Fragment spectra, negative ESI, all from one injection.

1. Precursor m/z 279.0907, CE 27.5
Top, >70%: 96.960 [HO4S-] | High, 30-70%: 279.091 [C11H19O6S- (precursor)] | Mid, 10-30%: 199.134 [C11H19O3-] | Low, <10%: 79.958, 153.128, 235.100
What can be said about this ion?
Ion C11H19O6S-, likely [M-H]- of C11H20O6S; structure open. Estimated probability 0.99.

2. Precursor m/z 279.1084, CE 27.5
Top, >70%: 59.014 [C2H3O2-] | High, 30-70%: 71.014 [C3H3O2-], 89.024 [C3H5O3-], 101.024 [C4H5O3-], 279.108 [C11H19O8- (precursor)] | Mid, 10-30%: 113.024 [C5H5O3-], 119.035 [C4H7O4-] | Low, <10%: 58.006, 83.014, 85.030 [C4H5O2-], 95.014, 117.056 [C5H9O3-], 179.056, 237.098 [C9H17O7-]
Which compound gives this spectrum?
Ion C11H19O8-, likely [M-H]- of C11H20O8; structure open. Estimated probability 0.98.

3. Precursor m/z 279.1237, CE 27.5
Top, >70%: 139.077 [C8H11O2-] | High, 30-70%: 168.079 [C9H12O3-•], 205.123 [C13H17O2-] | Mid, 10-30%: 57.034 [C3H5O-], 90.986, 122.037 [C7H6O2-•], 124.053 [C7H8O2-•], 129.074, 137.061 [C8H9O2-], 147.084, 187.113 [C13H15O-], 279.123 [C15H19O5- (precursor)] | Low, <10%: 97.030 [C5H5O2-], 109.066 [C7H9O-]
Which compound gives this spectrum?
Ion C15H19O5-, likely [M-H]- of C15H20O5; structure open. Estimated probability 0.98.
Chance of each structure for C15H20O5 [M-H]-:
- Phaseic acid, CC(C=CC1(O)C2(C)COC1(C)CC(=O)C2)=CC(=O)O 27%
- CC(C=CC12OCC1(O)CC(=O)CC2(C)C)=CC(=O)O 4%
- other 69%

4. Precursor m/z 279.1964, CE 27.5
Top, >70%: 279.197 [C17H27O3- (precursor)] | Mid, 10-30%: 251.201 [C16H27O2-], 261.186 | Low, <10%: 59.014 [C2H3O2-], 71.014, 96.960, 111.082 [C7H11O-], 113.097 [C7H13O-], 121.102, 139.113 [C9H15O-], 153.092 [C9H13O2-], 205.160 [C14H21O-], 235.207 [C16H27O-], 252.205
Annotation?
Ion C17H27O3-, likely [M-H]- of C17H28O3; structure open. Estimated probability 0.98.

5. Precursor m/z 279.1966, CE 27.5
Top, >70%: 279.197 [C17H27O3- (precursor)] | Mid, 10-30%: 113.097 [C7H13O-], 251.202 [C16H27O2-] | Low, <10%: 57.034 [C3H5O-], 59.014 [C2H3O2-], 96.960, 134.895, 139.113 [C9H15O-], 165.093 [C10H13O2-], 183.139 [C11H19O2-], 223.170, 235.170 [C15H23O2-], 235.206, 261.186
Identity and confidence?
Ion C17H27O3-, likely [M-H]- of C17H28O3; structure open. Estimated probability 0.92.

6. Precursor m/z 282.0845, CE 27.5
Top, >70%: 150.042 [C5H4N5O-] | High, 30-70%: 282.084 [C10H12N5O5- (precursor)] | Mid, 10-30%: 133.016 | Low, <10%: 59.014, 61.988, 107.036, 108.020 [C4H2N3O-], 126.031 [C4H4N3O2-], 139.942, 151.047
Annotation?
[M-H]- of Guanosine (C10H13N5O5); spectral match. N=c1nc(O)c2ncn(C3OC(CO)C(O)C3O)c2[nH]1. (Nucleosides, nucleotides, and analogues / Purine nucleosides).

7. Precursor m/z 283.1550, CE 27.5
Top, >70%: 59.014 [C2H3O2-] | Low, <10%: 60.017, 71.014 [C3H3O2-], 72.993, 75.009, 89.024 [C3H5O3-], 96.960, 101.025, 113.025, 119.035, 165.092, 283.155 [C15H23O5- (precursor)]
Annotation?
Ion formula C15H23O5-; adduct and structure open. Estimated probability 0.98.

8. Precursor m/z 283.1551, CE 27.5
Top, >70%: 223.134 [C13H19O3-], 283.155 [C15H23O5- (precursor)] | High, 30-70%: 59.014 [C2H3O2-], 221.155 [C14H21O2-], 239.165 [C14H23O3-] | Mid, 10-30%: 195.139 [C12H19O2-], 205.124 [C13H17O2-], 265.144 [C15H21O4-] | Low, <10%: 57.034 [C3H5O-], 69.035, 163.061, 167.108 [C10H15O2-], 179.144 [C12H19O-], 224.138
What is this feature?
Ion formula C15H23O5-; adduct and structure open. Estimated probability 1.00.

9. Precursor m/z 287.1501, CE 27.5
Top, >70%: 197.118 [C11H17O3-] | Mid, 10-30%: 71.014 [C3H3O2-] | Low, <10%: 59.014, 89.024, 151.113, 153.128, 169.123 [C10H17O2-], 198.121, 227.129, 251.129, 287.152 [C14H23O6- (precursor)]
What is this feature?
Ion C14H23O6-, likely [M-H]- of C14H24O6; structure open. Estimated probability 0.95.

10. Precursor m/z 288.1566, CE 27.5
Top, >70%: 61.988 | Low, <10%: 59.014 [C2H3O2-], 71.014, 89.024, 125.061, 165.092, 183.103, 271.111, 288.155 [C12H22N3O5- (precursor)]
What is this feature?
The ion is best explained as C12H22N3O5-.

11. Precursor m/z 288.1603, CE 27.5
Top, >70%: 288.160 [C17H22NO3- (precursor)] | High, 30-70%: 134.025 [C7H4NO2-], 136.040 [C7H6NO2-] | Low, <10%: 81.034, 92.051, 93.035, 108.046 [C6H6NO-], 109.029 [C6H5O2-], 135.033 [C7H5NO2-•], 137.024 [C7H5O3-], 137.044, 148.040, 149.048, 176.035 [C9H6NO3-]
Identity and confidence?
Ion C17H22NO3-, likely [M-H]- of C17H23NO3; structure open. Estimated probability 0.97.

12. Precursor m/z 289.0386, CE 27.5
Top, >70%: 96.960 [HO4S-] | Mid, 10-30%: 289.039 [C11H13O7S- (precursor)] | Low, <10%: 79.957
Annotation?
Ion C11H13O7S-, likely [M-H]- of C11H14O7S; structure open. Estimated probability 0.91.

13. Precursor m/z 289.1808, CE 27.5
Top, >70%: 289.181 [C18H25O3- (precursor)] | Mid, 10-30%: 71.050 [C4H7O-] | Low, <10%: 59.014 [C2H3O2-], 69.034 [C4H5O-], 83.050 [C5H7O-], 95.050 [C6H7O-], 97.066 [C6H9O-], 109.066 [C7H9O-], 123.082 [C8H11O-], 161.134 [C12H17-], 191.144 [C13H19O-], 217.122, 233.155 [C15H21O2-], 245.191 [C17H25O-]
What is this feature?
Ion formula C18H25O3-; adduct and structure open. Likely class: Fatty Acyls. Estimated probability 1.00.

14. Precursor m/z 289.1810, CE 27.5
Top, >70%: 289.181 [C18H25O3- (precursor)] | Mid, 10-30%: 109.066 [C7H9O-] | Low, <10%: 57.034 [C3H5O-], 59.014 [C2H3O2-], 67.055 [C5H7-], 93.035 [C6H5O-], 111.082 [C7H11O-], 137.097 [C9H13O-], 167.108 [C10H15O2-], 177.129 [C12H17O-], 193.123 [C12H17O2-], 195.139 [C12H19O2-], 245.191 [C17H25O-], 271.170 [C18H23O2-]
Which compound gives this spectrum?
Ion formula C18H25O3-; adduct and structure open. Estimated probability 1.00.

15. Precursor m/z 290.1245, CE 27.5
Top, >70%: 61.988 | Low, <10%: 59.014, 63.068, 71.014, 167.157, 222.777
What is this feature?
Best ion formula, uncertain: C12H20NO7-. Estimated probability 0.87.

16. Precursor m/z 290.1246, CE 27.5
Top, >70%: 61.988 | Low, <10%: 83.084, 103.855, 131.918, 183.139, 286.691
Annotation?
Ion formula C12H20NO7-; adduct and structure open. Estimated probability 0.97.

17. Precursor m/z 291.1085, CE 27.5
Top, >70%: 59.014 [C2H3O2-], 71.014 [C3H3O2-] | High, 30-70%: 89.024 [C3H5O3-], 101.024 [C4H5O3-], 291.109 [C12H19O8- (precursor)] | Mid, 10-30%: 73.030 [C3H5O2-], 83.014 [C4H3O2-], 85.030 [C4H5O2-], 113.025 [C5H5O3-], 119.035 [C4H7O4-], 161.045 [C6H9O5-], 247.118 | Low, <10%: 57.034 [C3H5O-], 95.014 [C5H3O2-]
What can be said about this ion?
Ion C12H19O8-, likely [M-H]- of C12H20O8; structure open. Likely class: Fatty Acyls. Estimated probability 0.99.
Chance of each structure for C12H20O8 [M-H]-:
- CC(=CCCOC1OC(CO)C(O)C(O)C1O)C(=O)O 6%
- O=C(O)CC=CCCOC1OC(CO)C(O)C(O)C1O (in silico) 4%
- other 90%

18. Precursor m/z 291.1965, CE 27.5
Top, >70%: 97.066 [C6H9O-], 291.197 [C18H27O3- (precursor)] | High, 30-70%: 211.134 [C12H19O3-] | Mid, 10-30%: 193.123 [C12H17O2-] | Low, <10%: 59.014, 71.014, 98.069, 165.128, 183.139 [C11H19O2-], 194.129, 212.138, 247.207, 263.201, 273.185
Annotation?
Ion formula C18H27O3-; adduct and structure open. Estimated probability 0.99.

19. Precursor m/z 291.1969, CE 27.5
Top, >70%: 291.197 [C18H27O3- (precursor)] | Low, <10%: 57.035 [C3H5O-], 59.014 [C2H3O2-], 71.050 [C4H7O-], 97.066 [C6H9O-], 125.097 [C8H13O-], 156.139, 163.113 [C11H15O-], 165.128 [C11H17O-], 179.144 [C12H19O-], 193.160 [C13H21O-], 209.118 [C12H17O3-], 247.207 [C17H27O-], 273.186 [C18H25O2-]
Best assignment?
Ion C18H27O3-, likely [M-H]- of C18H28O3; structure open. Estimated probability 0.99.

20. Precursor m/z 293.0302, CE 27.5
Top, >70%: 133.029 [C8H5O2-] | High, 30-70%: 177.019 [C9H5O4-] | Mid, 10-30%: 105.035 [C7H5O-] | Low, <10%: 59.014 [C2H3O2-], 71.014 [C3H3O2-], 77.040, 95.050, 134.032, 176.048, 187.076, 205.087, 231.102, 233.082, 249.112
Which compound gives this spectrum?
Ion C13H9O8-, likely [M-H]- of C13H10O8; structure open. Estimated probability 0.94.

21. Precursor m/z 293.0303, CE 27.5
Top, >70%: 133.030 [C8H5O2-] | High, 30-70%: 177.019 [C9H5O4-] | Mid, 10-30%: 71.014 [C3H3O2-], 105.035 [C7H5O-] | Low, <10%: 59.014 [C2H3O2-], 77.040, 80.965, 95.050, 115.004, 134.037, 136.016, 178.023, 231.102, 233.082
What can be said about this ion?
Ion C13H9O8-, likely [M-H]- of C13H10O8; structure open. Estimated probability 0.96.

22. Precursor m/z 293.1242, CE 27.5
Top, >70%: 293.124 [C12H21O8- (precursor)] | High, 30-70%: 59.014 [C2H3O2-], 131.071 [C6H11O3-] | Mid, 10-30%: 71.014 [C3H3O2-], 85.066 [C5H9O-], 89.024 [C3H5O3-], 101.024 [C4H5O3-] | Low, <10%: 83.014, 85.030 [C4H5O2-], 113.024 [C5H5O3-], 113.061 [C6H9O2-], 119.035 [C4H7O4-], 132.075, 173.082
What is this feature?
Ion C12H21O8-, likely [M-H]- of C12H22O8; structure open. Estimated probability 0.99.

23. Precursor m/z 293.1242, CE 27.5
Top, >70%: 293.124 [C12H21O8- (precursor)] | High, 30-70%: 59.014 [C2H3O2-], 131.071 [C6H11O3-] | Mid, 10-30%: 71.014 [C3H3O2-], 85.066 [C5H9O-], 89.024 [C3H5O3-], 101.024 [C4H5O3-] | Low, <10%: 85.029 [C4H5O2-], 95.014, 113.024 [C5H5O3-], 113.061 [C6H9O2-], 115.076, 119.035 [C4H7O4-], 127.077
Identity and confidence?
Ion C12H21O8-, likely [M-H]- of C12H22O8; structure open. Estimated probability 0.99.

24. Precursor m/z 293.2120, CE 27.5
Top, >70%: 293.212 [C18H29O3- (precursor)] | Mid, 10-30%: 195.139 [C12H19O2-], 223.134 [C13H19O3-] | Low, <10%: 59.014 [C2H3O2-], 111.082 [C7H11O-], 179.144, 196.146, 205.123 [C13H17O2-], 220.147, 221.155 [C14H21O2-], 228.136, 236.106, 256.132, 275.201
Identity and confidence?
Ion formula C18H29O3-; adduct and structure open. Estimated probability 1.00.

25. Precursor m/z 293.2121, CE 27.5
Top, >70%: 293.212 [C18H29O3- (precursor)] | Mid, 10-30%: 113.097 [C7H13O-] | Low, <10%: 57.034 [C3H5O-], 59.014 [C2H3O2-], 97.066, 109.066 [C7H9O-], 139.113 [C9H15O-], 167.108 [C10H15O2-], 171.103, 177.128, 179.108 [C11H15O2-], 195.139 [C12H19O2-], 249.222, 275.202 [C18H27O2-]
What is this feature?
Level 3: C18H30O3 | [M-H]- | FA 18:3;O or isomer.

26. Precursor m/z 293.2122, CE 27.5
Top, >70%: 293.212 [C18H29O3- (precursor)] | Mid, 10-30%: 197.118 [C11H17O3-], 275.201 | Low, <10%: 59.014 [C2H3O2-], 69.035, 83.050, 123.081, 139.113 [C9H15O-], 151.113 [C10H15O-], 169.123 [C10H17O2-], 198.121, 221.155 [C14H21O2-], 231.211, 276.204
What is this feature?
Ion formula C18H29O3-; adduct and structure open. Estimated probability 1.00.

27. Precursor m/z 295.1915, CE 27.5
Top, >70%: 197.118 [C11H17O3-] | High, 30-70%: 59.014 [C2H3O2-], 277.181 [C17H25O3-], 295.191 [C17H27O4- (precursor)] | Mid, 10-30%: 97.066 [C6H9O-] | Low, <10%: 71.014 [C3H3O2-], 169.123 [C10H17O2-], 181.123, 198.122, 199.134 [C11H19O3-], 211.133, 235.082, 249.186 [C16H25O2-], 251.166 [C15H23O3-]
Which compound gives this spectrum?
Ion formula C17H27O4-; adduct and structure open. Estimated probability 0.99.

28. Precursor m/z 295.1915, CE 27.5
Top, >70%: 197.118 [C11H17O3-] | High, 30-70%: 59.014 [C2H3O2-], 295.191 [C17H27O4- (precursor)] | Mid, 10-30%: 97.066 [C6H9O-], 211.133, 277.181 [C17H25O3-] | Low, <10%: 71.014 [C3H3O2-], 101.024 [C4H5O3-], 112.986, 181.123 [C11H17O2-], 195.138, 227.128, 235.082, 249.186 [C16H25O2-]
What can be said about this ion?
Ion formula C17H27O4-; adduct and structure open. Estimated probability 0.99.

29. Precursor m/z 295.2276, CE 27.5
Top, >70%: 295.228 [C18H31O3- (precursor)] | Mid, 10-30%: 195.139 [C12H19O2-], 277.217 | Low, <10%: 57.034 [C3H5O-], 59.014 [C2H3O2-], 113.097 [C7H13O-], 179.144, 277.247
Annotation?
Ion formula C18H31O3-; adduct and structure open. Likely class: Fatty Acyls. Estimated probability 1.00.

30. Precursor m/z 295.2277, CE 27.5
Top, >70%: 295.228 [C18H31O3- (precursor)] | Low, <10%: 59.014 [C2H3O2-], 68.996, 98.046, 98.956, 98.964, 112.986, 113.097 [C7H13O-], 127.113 [C8H15O-], 141.128 [C9H17O-], 155.144 [C10H19O-], 195.138, 249.222 [C17H29O-], 277.218 [C18H29O2-]
Identity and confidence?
Ion formula C18H31O3-; adduct and structure open. Likely class: Fatty Acyls. Estimated probability 1.00.

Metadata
Study organism: Boehmeria nivea
MS platform: Q Exactive
Dataset: Reference metabolome of Boehmeria nivea, several tissues, redundant spectra removed
